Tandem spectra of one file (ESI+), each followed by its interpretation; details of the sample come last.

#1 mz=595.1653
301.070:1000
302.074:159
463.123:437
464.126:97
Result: Ion formula C27H31O15+; adduct and structure open. Elutes at 2767 s. Energy setting: 35.
Peak formulas, by exact mass: 463.123: C22H23O11+; 301.070: C16H13O6+

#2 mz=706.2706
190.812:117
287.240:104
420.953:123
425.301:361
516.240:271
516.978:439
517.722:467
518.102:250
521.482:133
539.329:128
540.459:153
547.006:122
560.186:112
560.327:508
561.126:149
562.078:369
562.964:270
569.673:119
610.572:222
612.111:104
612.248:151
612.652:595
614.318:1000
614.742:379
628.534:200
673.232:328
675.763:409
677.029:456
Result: Unassigned. Elutes at 2786 s. Energy setting: 35.

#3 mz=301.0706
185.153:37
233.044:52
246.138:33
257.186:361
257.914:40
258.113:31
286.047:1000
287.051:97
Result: Ion formula C16H13O6+; adduct and structure open. Likely class: Flavonoids. Elutes at 2811 s. Energy setting: 35.
Peak formulas, by exact mass: 286.047: C15H10O6+•; 233.044: C12H9O5+

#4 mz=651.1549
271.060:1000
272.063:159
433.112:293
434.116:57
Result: Ion formula C29H31O17+; adduct and structure open. Elutes at 2815 s. Energy setting: 35.
Peak formulas, by exact mass: 433.112: C21H21O10+; 271.060: C15H11O5+
Candidates, with the chance of each: Apigenin 7-O-(6''-malonyl-apiosyl-glucoside), O=C(O)CC(=O)OCC1OC(OCC2OC(Oc3cc(O)c4c(=O)cc(-c5ccc(O)cc5)oc4c3)C(O)C(O)C2O)C(O)C1O as [M+H]+ 0.18; O=C(O)CC(=O)OCC1OC(Oc2cc3c(O)cc(O)cc3[o+]c2-c2ccc(O)cc2)C(OC2OCC(O)C(O)C2O)C(O)C1O as [M]+ 0.04; Malonylapiin, O=C(O)CC(=O)OCC1OC(Oc2cc(O)c3c(=O)cc(-c4ccc(O)cc4)oc3c2)C(OC2OCC(O)(CO)C2O)C(O)C1O as [M+H]+ 0.04; not listed 0.74

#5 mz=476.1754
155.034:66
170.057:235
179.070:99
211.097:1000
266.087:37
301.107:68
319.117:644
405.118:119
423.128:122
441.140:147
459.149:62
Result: Best ion formula, uncertain: C20H30NO12+. Elutes at 3080 s. Energy setting: 35.
Peak formulas, by exact mass: 459.149: C20H27O12+; 441.140: C20H25O11+; 423.128: C20H23O10+; 405.118: C20H21O9+; 319.117: C17H19O6+; 301.107: C17H17O5+; 211.097: C11H15O4+; 179.070: C10H11O3+; 170.057: C8H10O4+•; 155.034: C7H7O4+

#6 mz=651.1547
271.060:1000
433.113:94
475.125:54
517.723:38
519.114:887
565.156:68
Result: C29H31O17+; most likely C29H30O17 as [M+H]+. No structure assigned. Elutes at 3084 s. Energy setting: 35.
Peak formulas, by exact mass: 565.156: C26H29O14+; 519.114: C24H23O13+; 475.125: C23H23O11+; 433.113: C21H21O10+; 271.060: C15H11O5+

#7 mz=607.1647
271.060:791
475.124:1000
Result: C28H31O15+; most likely C28H30O15 as [M+H]+. No structure assigned. Elutes at 3098 s. Energy setting: 35.
Peak formulas, by exact mass: 475.124: C23H23O11+; 271.060: C15H11O5+

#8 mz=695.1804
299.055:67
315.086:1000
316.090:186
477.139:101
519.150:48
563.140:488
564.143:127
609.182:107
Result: Ion formula C31H35O18+; adduct and structure open. Elutes at 3127 s. Energy setting: 35.
Peak formulas, by exact mass: 609.182: C28H33O15+; 563.140: C26H27O14+; 519.150: C25H27O12+; 477.139: C23H25O11+; 315.086: C17H15O6+; 299.055: C16H11O6+

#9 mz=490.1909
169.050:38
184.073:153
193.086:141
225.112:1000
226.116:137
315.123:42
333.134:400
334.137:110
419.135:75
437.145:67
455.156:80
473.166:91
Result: C21H32NO12+; most likely C21H28O12 as [M+NH4]+. No structure assigned. Elutes at 3176 s. Energy setting: 35.
Peak formulas, by exact mass: 473.166: C21H29O12+; 455.156: C21H27O11+; 437.145: C21H25O10+; 419.135: C21H23O9+; 333.134: C18H21O6+; 315.123: C18H19O5+; 225.112: C12H17O4+; 193.086: C11H13O3+; 184.073: C9H12O4+•

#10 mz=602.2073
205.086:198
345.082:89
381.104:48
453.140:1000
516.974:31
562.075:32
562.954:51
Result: Best ion formula, uncertain: C26H36NO15+. Elutes at 3192 s. Energy setting: 35.
Peak formulas, by exact mass: 453.140: C21H25O11+; 381.104: C14H21O12+; 345.082: C14H17O10+; 205.086: C12H13O3+

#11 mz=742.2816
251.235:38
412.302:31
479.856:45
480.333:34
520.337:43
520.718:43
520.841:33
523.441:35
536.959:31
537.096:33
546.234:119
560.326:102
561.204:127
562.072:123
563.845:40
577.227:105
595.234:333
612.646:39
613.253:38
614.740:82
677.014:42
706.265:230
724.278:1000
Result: No annotation. Elutes at 3275 s. Energy setting: 35.

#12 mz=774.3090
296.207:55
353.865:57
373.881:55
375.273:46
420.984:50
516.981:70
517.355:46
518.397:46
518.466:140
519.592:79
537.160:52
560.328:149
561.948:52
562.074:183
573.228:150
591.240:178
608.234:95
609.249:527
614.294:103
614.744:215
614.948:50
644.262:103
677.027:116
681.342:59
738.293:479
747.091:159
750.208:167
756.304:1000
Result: Unassigned. Elutes at 3279 s. Energy setting: 35.

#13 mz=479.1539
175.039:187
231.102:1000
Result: Ion formula C23H27O11+; adduct and structure open. Likely class: Coumarins and derivatives. Elutes at 3373 s. Energy setting: 35.
Peak formulas, by exact mass: 231.102: C14H15O3+; 175.039: C10H7O3+

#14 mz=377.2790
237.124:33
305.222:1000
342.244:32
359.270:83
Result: Ion formula C22H37N2O3+; adduct and structure open. Elutes at 3451 s. Energy setting: 35.
Peak formulas, by exact mass: 359.270: C22H35N2O2+; 305.222: C18H29N2O2+

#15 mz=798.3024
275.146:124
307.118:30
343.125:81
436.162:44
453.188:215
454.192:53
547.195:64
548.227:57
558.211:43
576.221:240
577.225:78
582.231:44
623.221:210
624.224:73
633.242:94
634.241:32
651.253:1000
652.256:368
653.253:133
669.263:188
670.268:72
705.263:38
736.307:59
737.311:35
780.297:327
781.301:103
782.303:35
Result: No confident match or formula. Elutes at 3467 s. Energy setting: 35.

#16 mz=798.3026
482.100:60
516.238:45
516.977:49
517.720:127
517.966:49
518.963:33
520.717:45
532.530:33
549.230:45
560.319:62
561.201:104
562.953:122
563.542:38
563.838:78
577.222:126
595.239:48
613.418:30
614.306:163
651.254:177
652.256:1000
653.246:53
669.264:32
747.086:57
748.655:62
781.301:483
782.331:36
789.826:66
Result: Not annotated. Elutes at 3528 s. Energy setting: 35.

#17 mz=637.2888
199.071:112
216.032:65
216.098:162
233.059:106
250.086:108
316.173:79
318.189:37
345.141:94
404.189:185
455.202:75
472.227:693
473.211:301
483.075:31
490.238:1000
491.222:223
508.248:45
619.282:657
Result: Formula C36H42F2N2O4S ([M+H]+), rings plus double bonds: 16. No structure assigned. Elutes at 3624 s. Energy setting: 35.
Peak formulas, by exact mass: 619.282: C36H41F2N2O3S+; 508.248: C31H36F2NOS+; 404.189: C22H30NO4S+; 250.086: C16H12NO2+; 216.032: C8H10NO4S+

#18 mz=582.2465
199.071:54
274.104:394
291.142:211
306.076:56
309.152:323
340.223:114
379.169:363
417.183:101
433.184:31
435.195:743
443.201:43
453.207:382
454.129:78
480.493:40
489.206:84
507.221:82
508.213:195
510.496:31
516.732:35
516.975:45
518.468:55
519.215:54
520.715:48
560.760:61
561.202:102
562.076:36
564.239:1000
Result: Best formula C28H32FN7O6 as [M+H]+; not identified further. Elutes at 3675 s. Energy setting: 35.
Peak formulas, by exact mass: 564.239: C28H31FN7O5+; 519.215: C27H28FN6O4+; 508.213: C27H29FN4O5+•; 489.206: C26H26FN6O3+; 199.071: C8H11N2O4+

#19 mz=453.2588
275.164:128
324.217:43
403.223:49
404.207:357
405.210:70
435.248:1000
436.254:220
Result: Best ion formula, uncertain: C23H37N2O7+. Elutes at 3698 s. Energy setting: 35.
Peak formulas, by exact mass: 435.248: C23H35N2O6+; 404.207: C22H30NO6+; 403.223: C22H31N2O5+; 324.217: C18H30NO4+; 275.164: C17H23O3+

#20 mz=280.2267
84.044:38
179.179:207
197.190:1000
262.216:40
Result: Ion formula C17H30NO2+; adduct and structure open. Elutes at 3708 s. Energy setting: 35.
Peak formulas, by exact mass: 262.216: C17H28NO+; 197.190: C13H25O+; 179.179: C13H23+

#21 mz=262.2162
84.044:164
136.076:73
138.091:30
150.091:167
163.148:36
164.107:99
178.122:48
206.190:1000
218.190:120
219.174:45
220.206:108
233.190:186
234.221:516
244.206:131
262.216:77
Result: Best ion formula, uncertain: C17H28NO+. Elutes at 3750 s. Energy setting: 35.
Peak formulas, by exact mass: 262.216: precursor; 244.206: C17H26N+; 234.221: C16H28N+; 233.190: C16H25O+; 220.206: C15H26N+; 219.174: C15H23O+; 218.190: C15H24N+; 206.190: C14H24N+; 178.122: C11H16NO+; 164.107: C10H14NO+; 150.091: C9H12NO+; 136.076: C8H10NO+; 84.044: C4H6NO+

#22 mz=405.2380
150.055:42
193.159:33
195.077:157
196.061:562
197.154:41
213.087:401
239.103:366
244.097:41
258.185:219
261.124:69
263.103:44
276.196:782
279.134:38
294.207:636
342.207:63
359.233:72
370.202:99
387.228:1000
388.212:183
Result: C22H33N2O5+; most likely C22H32N2O5 as [M+H]+. No structure assigned. Elutes at 3839 s. Energy setting: 35.
Peak formulas, by exact mass: 388.212: C22H30NO5+; 387.228: C22H31N2O4+; 370.202: C22H28NO4+; 359.233: C21H31N2O3+; 342.207: C21H28NO3+; 294.207: C17H28NO3+; 276.196: C17H26NO2+; 263.103: C13H15N2O4+; 261.124: C14H17N2O3+; 258.185: C17H24NO+; 244.097: C14H14NO3+; 239.103: C11H15N2O4+; 213.087: C9H13N2O4+; 197.154: C12H21O2+; 196.061: C9H10NO4+; 195.077: C9H11N2O3+; 150.055: C8H8NO2+

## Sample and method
Listed for the study as a whole: Petroselinum crispum, blank sample
Acquired on: LTQ-FT (Thermo Fisher Scientific)
Run details: treatment: cultivation shelf grown; organism: Petroselinum crispum; cultivar: Paramount
Project: LC-MS analysis of parsley
